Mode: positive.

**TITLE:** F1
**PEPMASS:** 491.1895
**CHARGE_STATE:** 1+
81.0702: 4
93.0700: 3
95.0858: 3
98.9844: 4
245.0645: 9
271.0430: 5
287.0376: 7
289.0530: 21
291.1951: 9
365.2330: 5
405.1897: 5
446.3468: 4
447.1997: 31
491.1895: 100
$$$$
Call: C23H32NaO10+; most likely C23H32O10 as [M+Na]+. No structure assigned. Estimated probability 0.94. Retention time: 681 s.
Annotated peaks: 81.0702: C6H9+; 93.0700: C7H9+; 95.0858: C7H11+; 245.0645: C8H14NaO7+; 271.0430: C9H12NaO8+; 287.0376: C9H12NaO9+; 289.0530: C9H14NaO9+; 291.1951: C18H27O3+ (loss of C5H5NaO7); 405.1897: C20H30NaO7+ (loss of C3H2O3); 447.1997: C22H32NaO8+ (loss of CO2); 491.1895: C23H32NaO10+ precursor

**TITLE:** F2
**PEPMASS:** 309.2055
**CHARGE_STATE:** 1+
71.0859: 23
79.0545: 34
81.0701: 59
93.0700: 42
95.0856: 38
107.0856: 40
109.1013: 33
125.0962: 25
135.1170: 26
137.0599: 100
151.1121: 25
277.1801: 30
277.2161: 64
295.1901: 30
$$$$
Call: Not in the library, but it fragments like FA 18:3;O offset by +13.9793 = +O -H2. Ion C18H29O4+, neutral C18H28O4. Treat the relationship as a lead only. Retention time: 704 s.
Annotated peaks: 71.0859: C5H11+; 79.0545: C6H7+; 81.0701: C6H9+; 93.0700: C7H9+; 95.0856: C7H11+; 107.0856: C8H11+; 109.1013: C8H13+; 125.0962: C8H13O+ (loss of C10H16O3); 135.1170: C10H15+ (loss of C8H14O4); 137.0599: C8H9O2+ (loss of C10H20O2); 151.1121: C10H15O+ (loss of C8H14O3)

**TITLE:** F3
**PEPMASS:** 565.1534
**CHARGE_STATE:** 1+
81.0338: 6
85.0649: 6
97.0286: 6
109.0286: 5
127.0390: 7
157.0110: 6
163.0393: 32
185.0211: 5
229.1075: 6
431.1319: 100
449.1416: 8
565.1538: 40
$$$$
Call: C24H30NaO14+; most likely C24H30O14 as [M+Na]+. No structure assigned. Estimated probability 0.99. Retention time: 706 s.
Annotated peaks: 81.0338: C5H5O+; 85.0649: C5H9O+; 97.0286: C5H5O2+; 109.0286: C6H5O2+; 127.0390: C6H7O3+; 157.0110: C4H6NaO5+; 163.0393: C9H7O3+; 185.0211: C9H6NaO3+; 229.1075: C11H17O5+; 431.1319: C20H24NaO9+ (loss of C4H6O5); 449.1416: C20H26NaO10+ (loss of C4H4O4); 565.1538: C24H30NaO14+ precursor

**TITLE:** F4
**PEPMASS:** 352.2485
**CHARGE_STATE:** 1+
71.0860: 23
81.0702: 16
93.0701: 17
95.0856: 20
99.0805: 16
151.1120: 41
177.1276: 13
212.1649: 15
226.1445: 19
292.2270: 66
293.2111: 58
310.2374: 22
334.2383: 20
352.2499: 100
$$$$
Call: The ion is C20H34NO4+. Estimated probability 0.99. Retention time: 711 s.
Annotated peaks: 71.0860: C5H11+; 81.0702: C6H9+; 93.0701: C7H9+; 95.0856: C7H11+; 99.0805: C6H11O+; 151.1120: C10H15O+; 177.1276: C12H17O+ (loss of C8H17NO3); 212.1649: C12H22NO2+ (loss of C8H12O2); 226.1445: C12H20NO3+ (loss of C8H14O); 292.2270: C18H30NO2+ (loss of C2H4O2); 293.2111: C18H29O3+ (loss of C2H5NO); 310.2374: C18H32NO3+ (loss of C2H2O); 334.2383: C20H32NO3+ (loss of H2O); 352.2499: C20H34NO4+ precursor

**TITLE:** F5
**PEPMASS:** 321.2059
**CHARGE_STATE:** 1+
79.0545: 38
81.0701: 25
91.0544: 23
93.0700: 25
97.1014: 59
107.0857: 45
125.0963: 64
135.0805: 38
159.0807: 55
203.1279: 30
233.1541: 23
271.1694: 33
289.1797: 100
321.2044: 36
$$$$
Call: C19H29O4+; most likely C19H28O4 as [M+H]+. No structure assigned. Estimated probability 0.95. Retention time: 711 s.
Annotated peaks: 79.0545: C6H7+; 81.0701: C6H9+; 91.0544: C7H7+; 93.0700: C7H9+; 97.1014: C7H13+; 107.0857: C8H11+; 125.0963: C8H13O+ (loss of C11H16O3); 135.0805: C9H11O+ (loss of C10H18O3); 159.0807: C11H11O+ (loss of C8H18O3); 203.1279: C10H19O4+ (loss of C9H10); 233.1541: C15H21O2+ (loss of C4H8O2); 271.1694: C18H23O2+ (loss of CH6O2); 289.1797: C18H25O3+ (loss of CH4O); 321.2044: C19H29O4+ precursor

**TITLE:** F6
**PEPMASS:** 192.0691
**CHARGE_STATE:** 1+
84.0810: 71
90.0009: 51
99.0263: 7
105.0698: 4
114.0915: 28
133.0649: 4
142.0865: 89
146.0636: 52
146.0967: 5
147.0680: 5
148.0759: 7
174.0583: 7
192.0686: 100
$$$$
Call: C7H14NO3S+; most likely C7H13NO3S as [M+H]+. No structure assigned. Likely class: Carboxylic acids and derivatives. Estimated probability 0.77. Retention time: 714 s.
Annotated peaks: 84.0810: C5H10N+ (loss of C2H4O3S); 90.0009: C2H4NOS+ (loss of C5H10O2); 99.0263: C5H7S+ (loss of C2H7NO3); 114.0915: C6H12NO+ (loss of CH2O2S); 142.0865: C7H12NO2+ (loss of H2OS); 146.0636: C6H12NOS+ (loss of CH2O2); 174.0583: C7H12NO2S+ (loss of H2O); 192.0686: C7H14NO3S+ precursor

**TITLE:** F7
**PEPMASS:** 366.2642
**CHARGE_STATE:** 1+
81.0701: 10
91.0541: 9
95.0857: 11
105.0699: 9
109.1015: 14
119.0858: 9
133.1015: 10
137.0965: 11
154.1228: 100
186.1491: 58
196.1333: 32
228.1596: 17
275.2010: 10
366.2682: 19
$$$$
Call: The ion is C21H36NO4+. Estimated probability 0.98. Retention time: 725 s.
Annotated peaks: 81.0701: C6H9+; 91.0541: C7H7+; 95.0857: C7H11+; 105.0699: C8H9+; 109.1015: C8H13+; 119.0858: C9H11+; 133.1015: C10H13+; 137.0965: C9H13O+; 154.1228: C9H16NO+; 186.1491: C10H20NO2+ (loss of C11H16O2); 196.1333: C11H18NO2+ (loss of C10H18O2); 228.1596: C12H22NO3+ (loss of C9H14O); 275.2010: C18H27O2+ (loss of C3H9NO2); 366.2682: C21H36NO4+ precursor

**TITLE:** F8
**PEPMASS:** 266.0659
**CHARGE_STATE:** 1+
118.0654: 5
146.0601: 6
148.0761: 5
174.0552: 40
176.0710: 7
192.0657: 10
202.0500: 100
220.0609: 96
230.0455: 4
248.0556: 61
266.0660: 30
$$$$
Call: C12H12NO6+; most likely C12H11NO6 as [M+H]+. No structure assigned. Estimated probability 0.81. Retention time: 726 s.
Annotated peaks: 118.0654: C8H8N+ (loss of C4H4O6); 146.0601: C9H8NO+ (loss of C3H4O5); 148.0761: C9H10NO+ (loss of C3H2O5); 174.0552: C10H8NO2+ (loss of C2H4O4); 176.0710: C10H10NO2+ (loss of C2H2O4); 192.0657: C10H10NO3+ (loss of C2H2O3); 202.0500: C11H8NO3+ (loss of CH2O2 + H2O); 220.0609: C11H10NO4+ (loss of CH2O2); 230.0455: C12H8NO4+ (loss of 2 H2O); 248.0556: C12H10NO5+ (loss of H2O); 266.0660: C12H12NO6+ precursor

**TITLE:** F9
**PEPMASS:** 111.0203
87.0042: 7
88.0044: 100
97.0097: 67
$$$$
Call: Not annotated. Retention time: 727 s.

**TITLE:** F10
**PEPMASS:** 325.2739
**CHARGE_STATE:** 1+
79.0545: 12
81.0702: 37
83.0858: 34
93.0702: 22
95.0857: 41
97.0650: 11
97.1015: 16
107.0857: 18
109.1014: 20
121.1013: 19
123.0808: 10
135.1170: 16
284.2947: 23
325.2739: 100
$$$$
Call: The ion is C20H37O3+. Estimated probability 0.99. Retention time: 735 s.
Annotated peaks: 79.0545: C6H7+; 81.0702: C6H9+; 83.0858: C6H11+; 93.0702: C7H9+; 95.0857: C7H11+; 97.0650: C6H9O+; 97.1015: C7H13+; 107.0857: C8H11+; 109.1014: C8H13+; 121.1013: C9H13+; 123.0808: C8H11O+; 135.1170: C10H15+ (loss of C10H22O3); 325.2739: C20H37O3+ precursor

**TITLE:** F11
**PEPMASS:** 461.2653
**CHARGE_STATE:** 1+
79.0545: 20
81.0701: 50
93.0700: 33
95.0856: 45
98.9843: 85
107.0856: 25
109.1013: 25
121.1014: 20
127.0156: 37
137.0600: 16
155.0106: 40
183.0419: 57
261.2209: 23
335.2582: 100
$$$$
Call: C23H42O7P+; most likely C23H41O7P as [M+H]+. No structure assigned. Likely class: Glycerophospholipids. Estimated probability 0.99. Retention time: 738 s.
Annotated peaks: 79.0545: C6H7+; 81.0701: C6H9+; 93.0700: C7H9+; 95.0856: C7H11+; 98.9843: H4O4P+; 107.0856: C8H11+; 109.1013: C8H13+; 121.1014: C9H13+; 127.0156: C2H8O4P+; 137.0600: C8H9O2+; 155.0106: C3H8O5P+; 183.0419: C5H12O5P+; 261.2209: C18H29O+; 335.2582: C21H35O3+ (loss of C2H7O4P)
Structure candidates for C23H41O7P [M+H]+, most likely first: CCC=CCC=CCC=CCCCCCCCC(=O)OCC(O)COP(=O)(O)OCC 0.43; CCC=CCC=CCC=CCCCCCCCC(=O)OC(CO)COP(=O)(O)OCC (in silico) 0.04; other 0.53

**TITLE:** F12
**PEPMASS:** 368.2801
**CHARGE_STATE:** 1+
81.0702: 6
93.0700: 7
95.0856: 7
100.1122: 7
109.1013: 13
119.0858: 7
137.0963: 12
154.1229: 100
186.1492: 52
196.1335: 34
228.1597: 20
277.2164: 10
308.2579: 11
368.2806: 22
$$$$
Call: The ion is C21H38NO4+. Estimated probability 0.98. Retention time: 748 s.
Annotated peaks: 81.0702: C6H9+; 93.0700: C7H9+; 95.0856: C7H11+; 100.1122: C6H14N+; 109.1013: C8H13+; 119.0858: C9H11+; 137.0963: C9H13O+; 154.1229: C9H16NO+; 186.1492: C10H20NO2+ (loss of C11H18O2); 196.1335: C11H18NO2+ (loss of C10H20O2); 228.1597: C12H22NO3+ (loss of C9H16O); 277.2164: C18H29O2+ (loss of C3H9NO2); 308.2579: C19H34NO2+ (loss of C2H4O2); 368.2806: C21H38NO4+ precursor

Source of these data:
Source: Solanum lycopersicum
MS platform: Q Exactive
Sample metadata: extract: methanol-water (1:1); material: Endocarp; method: Scherzo column, positive ESI, Q Exactive
Data set: Tomato Endophyte Positive Mode
